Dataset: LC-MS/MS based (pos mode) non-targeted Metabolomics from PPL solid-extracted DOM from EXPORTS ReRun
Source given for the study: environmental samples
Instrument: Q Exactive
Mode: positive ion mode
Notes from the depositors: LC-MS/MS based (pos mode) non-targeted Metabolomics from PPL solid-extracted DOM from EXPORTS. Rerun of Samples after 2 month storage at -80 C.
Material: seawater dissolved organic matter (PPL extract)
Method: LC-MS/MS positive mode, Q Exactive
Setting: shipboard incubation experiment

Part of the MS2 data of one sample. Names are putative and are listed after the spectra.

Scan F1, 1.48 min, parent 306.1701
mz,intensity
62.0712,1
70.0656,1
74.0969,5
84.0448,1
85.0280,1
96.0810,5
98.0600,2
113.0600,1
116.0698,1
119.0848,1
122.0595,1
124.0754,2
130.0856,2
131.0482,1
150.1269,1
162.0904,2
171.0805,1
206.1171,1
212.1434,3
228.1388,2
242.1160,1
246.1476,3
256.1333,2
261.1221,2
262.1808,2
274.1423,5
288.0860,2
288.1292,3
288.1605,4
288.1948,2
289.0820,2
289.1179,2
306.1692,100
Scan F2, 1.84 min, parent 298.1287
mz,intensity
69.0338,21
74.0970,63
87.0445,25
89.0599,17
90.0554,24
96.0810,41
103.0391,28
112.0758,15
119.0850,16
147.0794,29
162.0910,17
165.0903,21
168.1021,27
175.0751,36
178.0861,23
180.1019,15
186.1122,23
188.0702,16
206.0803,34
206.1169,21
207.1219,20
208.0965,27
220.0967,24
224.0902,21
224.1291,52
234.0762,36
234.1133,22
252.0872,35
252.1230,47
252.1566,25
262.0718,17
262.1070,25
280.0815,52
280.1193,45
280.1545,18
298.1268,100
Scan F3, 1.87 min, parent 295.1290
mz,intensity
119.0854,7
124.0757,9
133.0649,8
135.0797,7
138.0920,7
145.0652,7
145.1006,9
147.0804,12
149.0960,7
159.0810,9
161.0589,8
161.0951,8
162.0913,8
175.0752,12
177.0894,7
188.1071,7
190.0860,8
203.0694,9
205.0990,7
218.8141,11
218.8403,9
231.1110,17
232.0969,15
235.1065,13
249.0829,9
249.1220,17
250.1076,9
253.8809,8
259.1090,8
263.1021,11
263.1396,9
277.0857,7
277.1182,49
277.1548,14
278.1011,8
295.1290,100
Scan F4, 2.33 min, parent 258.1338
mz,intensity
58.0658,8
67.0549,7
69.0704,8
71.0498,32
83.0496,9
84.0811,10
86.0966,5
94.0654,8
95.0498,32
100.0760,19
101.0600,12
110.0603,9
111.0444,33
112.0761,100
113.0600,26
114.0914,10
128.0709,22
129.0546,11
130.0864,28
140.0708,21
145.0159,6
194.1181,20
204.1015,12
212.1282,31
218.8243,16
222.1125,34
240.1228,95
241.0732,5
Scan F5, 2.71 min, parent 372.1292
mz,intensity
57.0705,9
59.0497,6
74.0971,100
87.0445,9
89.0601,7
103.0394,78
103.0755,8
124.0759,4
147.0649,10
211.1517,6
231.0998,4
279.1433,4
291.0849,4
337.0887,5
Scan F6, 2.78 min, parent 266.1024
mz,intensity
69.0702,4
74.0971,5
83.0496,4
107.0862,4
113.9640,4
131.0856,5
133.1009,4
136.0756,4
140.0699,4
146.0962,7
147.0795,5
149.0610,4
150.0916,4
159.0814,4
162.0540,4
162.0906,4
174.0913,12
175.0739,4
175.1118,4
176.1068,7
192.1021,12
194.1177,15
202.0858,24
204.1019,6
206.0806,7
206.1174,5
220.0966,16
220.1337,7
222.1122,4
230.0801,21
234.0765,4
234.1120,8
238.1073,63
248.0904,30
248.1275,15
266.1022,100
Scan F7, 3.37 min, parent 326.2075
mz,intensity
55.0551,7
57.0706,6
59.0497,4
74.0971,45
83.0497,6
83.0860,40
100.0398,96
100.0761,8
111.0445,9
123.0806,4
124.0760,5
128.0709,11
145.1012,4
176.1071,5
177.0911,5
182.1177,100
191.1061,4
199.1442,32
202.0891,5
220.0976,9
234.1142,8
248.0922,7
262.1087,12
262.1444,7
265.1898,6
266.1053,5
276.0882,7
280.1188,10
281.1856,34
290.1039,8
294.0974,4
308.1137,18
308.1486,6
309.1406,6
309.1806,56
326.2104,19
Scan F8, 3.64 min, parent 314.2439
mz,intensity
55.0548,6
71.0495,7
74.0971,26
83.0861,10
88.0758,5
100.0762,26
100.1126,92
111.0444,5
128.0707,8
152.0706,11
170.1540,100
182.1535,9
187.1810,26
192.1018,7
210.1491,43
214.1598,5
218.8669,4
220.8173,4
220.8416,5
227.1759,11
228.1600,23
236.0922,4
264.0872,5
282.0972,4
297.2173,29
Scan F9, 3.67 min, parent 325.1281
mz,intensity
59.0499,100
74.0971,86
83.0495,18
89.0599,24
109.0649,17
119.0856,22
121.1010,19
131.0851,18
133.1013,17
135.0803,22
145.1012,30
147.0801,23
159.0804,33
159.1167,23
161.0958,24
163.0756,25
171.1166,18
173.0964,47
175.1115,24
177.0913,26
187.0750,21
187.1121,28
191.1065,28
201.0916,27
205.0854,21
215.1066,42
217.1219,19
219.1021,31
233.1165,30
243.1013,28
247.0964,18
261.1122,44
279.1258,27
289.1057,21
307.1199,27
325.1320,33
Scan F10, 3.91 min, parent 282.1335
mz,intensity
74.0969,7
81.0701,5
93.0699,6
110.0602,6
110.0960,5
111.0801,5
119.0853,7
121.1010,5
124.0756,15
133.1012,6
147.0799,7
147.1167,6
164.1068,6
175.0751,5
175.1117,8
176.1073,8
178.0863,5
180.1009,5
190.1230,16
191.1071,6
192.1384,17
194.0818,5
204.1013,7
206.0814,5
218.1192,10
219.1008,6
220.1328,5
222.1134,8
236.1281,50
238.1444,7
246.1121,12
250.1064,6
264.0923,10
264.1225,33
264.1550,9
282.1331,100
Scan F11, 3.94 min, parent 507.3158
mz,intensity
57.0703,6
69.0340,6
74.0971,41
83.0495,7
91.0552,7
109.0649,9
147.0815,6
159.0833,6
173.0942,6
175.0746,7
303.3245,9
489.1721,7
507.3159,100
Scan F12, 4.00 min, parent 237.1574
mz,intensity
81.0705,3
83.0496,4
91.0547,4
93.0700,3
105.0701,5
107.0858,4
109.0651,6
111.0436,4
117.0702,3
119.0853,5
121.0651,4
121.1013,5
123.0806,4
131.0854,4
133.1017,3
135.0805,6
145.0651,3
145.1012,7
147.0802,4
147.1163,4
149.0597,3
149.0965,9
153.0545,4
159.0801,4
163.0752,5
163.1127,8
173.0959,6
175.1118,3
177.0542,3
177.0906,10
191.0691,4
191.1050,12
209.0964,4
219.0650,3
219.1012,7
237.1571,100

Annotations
F1 (306.1701): Ion formula C17H24NO4+; adduct and structure open. Estimated probability 0.93.
Assigned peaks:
- m/z 70.0656 C4H8N+
- m/z 74.0969 C4H12N+
- m/z 84.0448 C4H6NO+
- m/z 85.0280 C4H5O2+
- m/z 96.0810 C6H10N+
- m/z 98.0600 C5H8NO+
- m/z 113.0600 C6H9O2+
- m/z 122.0595 C7H8NO+
- m/z 124.0754 C7H10NO+
- m/z 171.0805 C12H11O+
- m/z 212.1434 C15H18N+ loss of C2H6O4
- m/z 228.1388 C15H18NO+ loss of C2H6O3
- m/z 256.1333 C16H18NO2+ loss of CH6O2
- m/z 262.1808 C16H24NO2+ loss of CO2
- m/z 288.1605 C17H22NO3+ loss of H2O
- m/z 306.1692 C17H24NO4+ precursor
F2 (298.1287): Ion formula C14H20NO6+; adduct and structure open. Estimated probability 0.98.
Assigned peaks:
- m/z 69.0338 C4H5O+
- m/z 74.0970 C4H12N+
- m/z 87.0445 C4H7O2+
- m/z 89.0599 C4H9O2+
- m/z 90.0554 C3H8NO2+
- m/z 96.0810 C6H10N+
- m/z 103.0391 C4H7O3+
- m/z 112.0758 C6H10NO+
- m/z 119.0850 C9H11+
- m/z 162.0910 C10H12NO+
- m/z 168.1021 C9H14NO2+
- m/z 175.0751 C11H11O2+
- m/z 178.0861 C10H12NO2+
- m/z 180.1019 C10H14NO2+
- m/z 186.1122 C9H16NO3+
- m/z 220.0967 C12H14NO3+ loss of C2H6O3
- m/z 224.1291 C12H18NO3+ loss of C2H2O3
- m/z 234.0762 C12H12NO4+ loss of C2H8O2
- m/z 234.1133 C13H16NO3+ loss of CH2O2 + H2O
- m/z 252.0872 C12H14NO5+ loss of C2H6O
- m/z 252.1230 C13H18NO4+ loss of CH2O2
- m/z 280.1193 C14H18NO5+ loss of H2O
- m/z 298.1268 C14H20NO6+ precursor
F3 (295.1290): Ion formula C14H19N2O5+; adduct and structure open.
Assigned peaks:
- m/z 119.0854 C9H11+
- m/z 124.0757 C7H10NO+
- m/z 133.0649 C9H9O+
- m/z 138.0920 C8H12NO+
- m/z 145.0652 C10H9O+
- m/z 147.0804 C10H11O+
- m/z 149.0960 C10H13O+
- m/z 159.0810 C11H11O+
- m/z 162.0913 C10H12NO+
- m/z 175.0752 C11H11O2+
- m/z 188.1071 C12H14NO+
- m/z 190.0860 C11H12NO2+
- m/z 232.0969 C13H14NO3+ loss of CH5NO2
- m/z 250.1076 C13H16NO4+ loss of CH3NO
- m/z 259.1090 C14H15N2O3+ loss of 2 H2O
- m/z 277.1182 C14H17N2O4+ loss of H2O
- m/z 295.1290 C14H19N2O5+ precursor
F4 (258.1338): Ion formula C12H20NO5+; adduct and structure open.
Assigned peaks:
- m/z 58.0658 C3H8N+
- m/z 67.0549 C5H7+
- m/z 69.0704 C5H9+
- m/z 71.0498 C4H7O+
- m/z 83.0496 C5H7O+
- m/z 84.0811 C5H10N+
- m/z 86.0966 C5H12N+
- m/z 94.0654 C6H8N+
- m/z 95.0498 C6H7O+
- m/z 100.0760 C5H10NO+
- m/z 101.0600 C5H9O2+
- m/z 110.0603 C6H8NO+
- m/z 111.0444 C6H7O2+
- m/z 112.0761 C6H10NO+
- m/z 113.0600 C6H9O2+
- m/z 114.0914 C6H12NO+
- m/z 128.0709 C6H10NO2+
- m/z 129.0546 C6H9O3+
- m/z 130.0864 C6H12NO2+
- m/z 140.0708 C7H10NO2+
- m/z 194.1181 C11H16NO2+ loss of CH2O2 + H2O
- m/z 212.1282 C11H18NO3+ loss of CH2O2
- m/z 222.1125 C12H16NO3+ loss of 2 H2O
- m/z 240.1228 C12H18NO4+ loss of H2O
F5 (372.1292): Ion formula C16H22NO9+; adduct and structure open.
Assigned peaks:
- m/z 57.0705 C4H9+
- m/z 59.0497 C3H7O+
- m/z 87.0445 C4H7O2+
- m/z 89.0601 C4H9O2+
- m/z 103.0394 C4H7O3+
- m/z 103.0755 C5H11O2+
- m/z 147.0649 C6H11O4+
F6 (266.1024): Ion formula C13H16NO5+; adduct and structure open.
Assigned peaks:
- m/z 69.0702 C5H9+
- m/z 83.0496 C5H7O+
- m/z 107.0862 C8H11+
- m/z 131.0856 C10H11+
- m/z 133.1009 C10H13+
- m/z 136.0756 C8H10NO+
- m/z 146.0962 C10H12N+
- m/z 149.0610 C9H9O2+
- m/z 150.0916 C9H12NO+
- m/z 159.0814 C11H11O+
- m/z 174.0913 C11H12NO+ loss of C2H4O4
- m/z 175.1118 C12H15O+ loss of CHNO4
- m/z 176.1068 C11H14NO+ loss of C2H2O4
- m/z 192.1021 C11H14NO2+ loss of C2H2O3
- m/z 194.1177 C11H16NO2+ loss of C2O3
- m/z 204.1019 C12H14NO2+ loss of CH2O3
- m/z 220.0966 C12H14NO3+ loss of CH2O2
- m/z 234.0765 C12H12NO4+ loss of CH4O
- m/z 238.1073 C12H16NO4+ loss of CO
- m/z 266.1022 C13H16NO5+ precursor
F7 (326.2075): Ion formula C16H28N3O4+; adduct and structure open. Estimated probability 0.92.
Assigned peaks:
- m/z 55.0551 C4H7+
- m/z 57.0706 C4H9+
- m/z 59.0497 C3H7O+
- m/z 74.0971 C4H12N+
- m/z 83.0497 C5H7O+
- m/z 83.0860 C6H11+
- m/z 100.0398 C4H6NO2+
- m/z 100.0761 C5H10NO+
- m/z 111.0445 C6H7O2+
- m/z 123.0806 C8H11O+
- m/z 124.0760 C7H10NO+
- m/z 128.0709 C6H10NO2+
- m/z 145.1012 C11H13+
- m/z 176.1071 C11H14NO+
- m/z 177.0911 C11H13O2+
- m/z 182.1177 C10H16NO2+
- m/z 199.1442 C10H19N2O2+
- m/z 234.1142 C13H16NO3+ loss of C3H12N2O
- m/z 262.1444 C15H20NO3+ loss of CH8N2O
- m/z 326.2104 C16H28N3O4+ precursor
F8 (314.2439): Ion C16H32N3O3+, likely [M+H]+ of C16H31N3O3; structure open. Likely class: Fatty Acyls.
Assigned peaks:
- m/z 55.0548 C4H7+
- m/z 71.0495 C4H7O+
- m/z 74.0971 C4H12N+
- m/z 83.0861 C6H11+
- m/z 88.0758 C4H10NO+
- m/z 100.0762 C5H10NO+
- m/z 100.1126 C6H14N+
- m/z 111.0444 C6H7O2+
- m/z 128.0707 C6H10NO2+
- m/z 152.0706 C8H10NO2+
- m/z 170.1540 C10H20NO+
- m/z 187.1810 C10H23N2O+
- m/z 210.1491 C12H20NO2+
- m/z 214.1598 C15H20N+
- m/z 227.1759 C12H23N2O2+ loss of C4H9NO
- m/z 228.1600 C12H22NO3+ loss of C4H10N2
- m/z 297.2173 C16H29N2O3+ loss of NH3
F9 (325.1281): Ion C16H21O7+, likely [M+H]+ of C16H20O7; structure open.
Assigned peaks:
- m/z 59.0499 C3H7O+
- m/z 83.0495 C5H7O+
- m/z 89.0599 C4H9O2+
- m/z 109.0649 C7H9O+
- m/z 119.0856 C9H11+
- m/z 121.1010 C9H13+
- m/z 131.0851 C10H11+
- m/z 133.1013 C10H13+
- m/z 135.0803 C9H11O+
- m/z 145.1012 C11H13+
- m/z 147.0801 C10H11O+
- m/z 159.0804 C11H11O+
- m/z 159.1167 C12H15+
- m/z 161.0958 C11H13O+
- m/z 163.0756 C10H11O2+
- m/z 171.1166 C13H15+
- m/z 173.0964 C12H13O+
- m/z 175.1115 C12H15O+
- m/z 177.0913 C11H13O2+
- m/z 187.1121 C13H15O+
- m/z 191.1065 C12H15O2+
- m/z 201.0916 C13H13O2+
- m/z 215.1066 C14H15O2+
- m/z 219.1021 C13H15O3+
- m/z 247.0964 C14H15O4+ loss of C2H6O3
- m/z 261.1122 C15H17O4+ loss of CH2O2 + H2O
- m/z 325.1320 C16H21O7+ precursor
F10 (282.1335): Ion C14H20NO5+, likely [M+H]+ of C14H19NO5; structure open. Estimated probability 0.92.
Assigned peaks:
- m/z 74.0969 C4H12N+
- m/z 81.0701 C6H9+
- m/z 93.0699 C7H9+
- m/z 110.0602 C6H8NO+
- m/z 110.0960 C7H12N+
- m/z 111.0801 C7H11O+
- m/z 119.0853 C9H11+
- m/z 121.1010 C9H13+
- m/z 124.0756 C7H10NO+
- m/z 133.1012 C10H13+
- m/z 147.1167 C11H15+
- m/z 164.1068 C10H14NO+
- m/z 175.0751 C11H11O2+
- m/z 175.1117 C12H15O+
- m/z 176.1073 C11H14NO+
- m/z 178.0863 C10H12NO2+
- m/z 190.1230 C12H16NO+ loss of C2H4O4
- m/z 191.1071 C12H15O2+ loss of C2H5NO3
- m/z 192.1384 C12H18NO+ loss of C2H2O4
- m/z 194.0818 C10H12NO3+ loss of C4H8O2
- m/z 206.0814 C11H12NO3+ loss of C3H8O2
- m/z 218.1192 C13H16NO2+ loss of CH2O2 + H2O
- m/z 222.1134 C12H16NO3+ loss of C2H4O2
- m/z 236.1281 C13H18NO3+ loss of CH2O2
- m/z 238.1444 C13H20NO3+ loss of CO2
- m/z 282.1331 C14H20NO5+ precursor
F11 (507.3158): Ion C24H44N4NaO6+, likely [M+Na]+ of C24H44N4O6; structure open. Another ion of the same compound would help confirm this. Estimated probability 0.91.
Assigned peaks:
- m/z 57.0703 C4H9+
- m/z 69.0340 C4H5O+
- m/z 74.0971 C4H12N+
- m/z 83.0495 C5H7O+
- m/z 91.0552 C7H7+
- m/z 109.0649 C7H9O+
- m/z 147.0815 C10H11O+
- m/z 173.0942 C10H14NaO+
- m/z 175.0746 C9H9N3O+•
- m/z 507.3159 C24H44N4NaO6+ precursor
F12 (237.1574): Ion C11H22N2NaO2+, likely [M+Na]+ of C11H22N2O2; structure open. Another ion of the same compound would help confirm this.
Assigned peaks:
- m/z 81.0705 C6H9+
- m/z 83.0496 C5H7O+
- m/z 91.0547 C7H7+
- m/z 93.0700 C7H9+
- m/z 105.0701 C8H9+
- m/z 107.0858 C8H11+
- m/z 109.0651 C7H9O+
- m/z 111.0436 C6H7O2+
- m/z 117.0702 C9H9+
- m/z 119.0853 C9H11+
- m/z 121.0651 C8H9O+
- m/z 121.1013 C9H13+
- m/z 123.0806 C8H11O+
- m/z 131.0854 C10H11+
- m/z 133.1017 C10H13+
- m/z 135.0805 C9H11O+
- m/z 145.1012 C11H13+ loss of H9N2NaO2
- m/z 149.0965 C10H13O+ loss of CH9N2NaO
- m/z 163.1127 C11H15O+ loss of H7N2NaO
- m/z 191.1050 C10H16NaO2+ loss of CH6N2
- m/z 237.1571 C11H22N2NaO2+ precursor
